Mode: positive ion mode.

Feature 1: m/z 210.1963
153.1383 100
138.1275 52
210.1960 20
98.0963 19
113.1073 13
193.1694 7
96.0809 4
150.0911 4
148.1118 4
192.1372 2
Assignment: Likely formula C12H23N3 ([M+H]+, ion C12H24N3+). RT 2834 s.
Annotated peaks: 96.0809: C6H10N+ | 98.0963: C6H12N+ | 113.1073: C6H13N2+ (C6H11N lost) | 138.1275: C9H16N+ (C3H8N2 lost) | 153.1383: C9H17N2+ (C3H7N lost) | 193.1694: C12H21N2+ (NH3 lost) | 210.1960: C12H24N3+ (precursor)

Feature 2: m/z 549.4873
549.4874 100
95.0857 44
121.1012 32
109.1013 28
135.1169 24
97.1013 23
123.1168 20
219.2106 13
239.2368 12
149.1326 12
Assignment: Likely formula C35H66O5 ([M+H-H2O]+, ion C35H65O4+). Class: Glycerolipids. RT 2835 s.
Annotated peaks: 95.0857: C7H11+ | 97.1013: C7H13+ | 109.1013: C8H13+ | 121.1012: C9H13+ | 123.1168: C9H15+ | 135.1169: C10H15+ | 149.1326: C11H17+ | 219.2106: C16H27+ | 239.2368: C16H31O+ | 549.4874: C35H65O4+ (precursor)

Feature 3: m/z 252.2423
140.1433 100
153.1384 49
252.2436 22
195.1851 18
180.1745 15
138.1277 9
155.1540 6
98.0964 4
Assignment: Likely formula C15H29N3 ([M+H]+, ion C15H30N3+). RT 2857 s.
Annotated peaks: 98.0964: C6H12N+ | 138.1277: C9H16N+ | 140.1433: C9H18N+ | 153.1384: C9H17N2+ (C6H13N lost) | 155.1540: C9H19N2+ (C6H11N lost) | 180.1745: C12H22N+ (C3H8N2 lost) | 195.1851: C12H23N2+ (C3H7N lost) | 252.2436: C15H30N3+ (precursor)

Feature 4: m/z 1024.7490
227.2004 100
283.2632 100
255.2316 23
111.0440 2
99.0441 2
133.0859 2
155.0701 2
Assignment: No annotation. RT 2878 s.

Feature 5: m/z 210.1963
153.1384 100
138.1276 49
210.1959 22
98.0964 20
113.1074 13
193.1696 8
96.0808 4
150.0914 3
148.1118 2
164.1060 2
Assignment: Likely formula C12H23N3 ([M+H]+, ion C12H24N3+). RT 2894 s.
Annotated peaks: 96.0808: C6H10N+ | 98.0964: C6H12N+ | 113.1074: C6H13N2+ (C6H11N lost) | 138.1276: C9H16N+ (C3H8N2 lost) | 153.1384: C9H17N2+ (C3H7N lost) | 193.1696: C12H21N2+ (NH3 lost) | 210.1959: C12H24N3+ (precursor)

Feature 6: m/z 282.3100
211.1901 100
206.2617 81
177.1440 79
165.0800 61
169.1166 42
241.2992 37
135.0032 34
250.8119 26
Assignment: No annotation. RT 2900 s.

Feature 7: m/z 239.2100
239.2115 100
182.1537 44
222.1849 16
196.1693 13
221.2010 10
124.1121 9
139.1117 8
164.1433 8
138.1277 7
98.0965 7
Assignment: Composition C14H27N2O+; not identified further. RT 2906 s.
Annotated peaks: 98.0965: C6H12N+ | 124.1121: C8H14N+ | 138.1277: C9H16N+ | 139.1117: C9H15O+ | 164.1433: C11H18N+ (C3H9NO lost) | 182.1537: C11H20NO+ (C3H7N lost) | 196.1693: C12H22NO+ (C2H5N lost) | 221.2010: C14H25N2+ (H2O lost) | 222.1849: C14H24NO+ (NH3 lost) | 239.2115: C14H27N2O+ (precursor)

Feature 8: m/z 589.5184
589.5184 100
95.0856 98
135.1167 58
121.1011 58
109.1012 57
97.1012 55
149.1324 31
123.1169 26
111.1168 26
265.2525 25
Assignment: Likely formula C38H70O5 ([M+H-H2O]+, ion C38H69O4+). Class: Glycerolipids. RT 2917 s.
Annotated peaks: 95.0856: C7H11+ | 97.1012: C7H13+ | 109.1012: C8H13+ | 111.1168: C8H15+ | 121.1011: C9H13+ | 123.1169: C9H15+ | 135.1167: C10H15+ | 149.1324: C11H17+ | 265.2525: C18H33O+ | 589.5184: C38H69O4+ (precursor)

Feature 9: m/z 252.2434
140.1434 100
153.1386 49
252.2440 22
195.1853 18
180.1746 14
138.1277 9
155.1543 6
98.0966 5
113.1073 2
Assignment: Likely formula C15H29N3 ([M+H]+, ion C15H30N3+). RT 2920 s.
Annotated peaks: 98.0966: C6H12N+ | 138.1277: C9H16N+ | 140.1434: C9H18N+ | 153.1386: C9H17N2+ (C6H13N lost) | 155.1543: C9H19N2+ (C6H11N lost) | 180.1746: C12H22N+ (C3H8N2 lost) | 195.1853: C12H23N2+ (C3H7N lost) | 252.2440: C15H30N3+ (precursor)

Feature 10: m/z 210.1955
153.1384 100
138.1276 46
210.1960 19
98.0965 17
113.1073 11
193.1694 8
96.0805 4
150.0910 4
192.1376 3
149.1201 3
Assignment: Likely formula C12H23N3 ([M+H]+, ion C12H24N3+). RT 2955 s.
Annotated peaks: 96.0805: C6H10N+ | 98.0965: C6H12N+ | 113.1073: C6H13N2+ (C6H11N lost) | 138.1276: C9H16N+ (C3H8N2 lost) | 153.1384: C9H17N2+ (C3H7N lost) | 193.1694: C12H21N2+ (NH3 lost) | 210.1960: C12H24N3+ (precursor)

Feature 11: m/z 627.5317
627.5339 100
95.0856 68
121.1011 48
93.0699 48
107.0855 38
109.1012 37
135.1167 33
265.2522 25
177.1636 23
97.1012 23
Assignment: Likely formula C41H72O5 ([M+H-H2O]+, ion C41H71O4+). Class: Glycerolipids. RT 2956 s.
Annotated peaks: 93.0699: C7H9+ | 95.0856: C7H11+ | 97.1012: C7H13+ | 107.0855: C8H11+ | 109.1012: C8H13+ | 121.1011: C9H13+ | 135.1167: C10H15+ | 177.1636: C13H21+ | 265.2522: C18H33O+ | 627.5339: C41H71O4+ (precursor)

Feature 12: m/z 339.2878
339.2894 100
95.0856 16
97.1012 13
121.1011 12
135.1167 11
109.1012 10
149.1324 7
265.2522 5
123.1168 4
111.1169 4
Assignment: Composition C21H39O3+; not identified further. May be an in-source fragment. RT 2959 s.
Annotated peaks: 95.0856: C7H11+ | 97.1012: C7H13+ | 109.1012: C8H13+ | 111.1169: C8H15+ | 121.1011: C9H13+ | 123.1168: C9H15+ | 135.1167: C10H15+ | 149.1324: C11H17+ | 265.2522: C18H33O+ (C3H6O2 lost) | 339.2894: C21H39O3+ (precursor)

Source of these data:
Organism or sample type: Homo sapiens
Instrument: LTQ Orbitrap Velos
Preparation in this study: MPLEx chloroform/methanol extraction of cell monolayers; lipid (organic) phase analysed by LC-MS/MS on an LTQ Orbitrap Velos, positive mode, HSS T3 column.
Time: 12 h
Method: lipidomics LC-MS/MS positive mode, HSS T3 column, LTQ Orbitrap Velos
Treatment: icMERS-CoV infection
Material: primary human airway epithelial cells
Study: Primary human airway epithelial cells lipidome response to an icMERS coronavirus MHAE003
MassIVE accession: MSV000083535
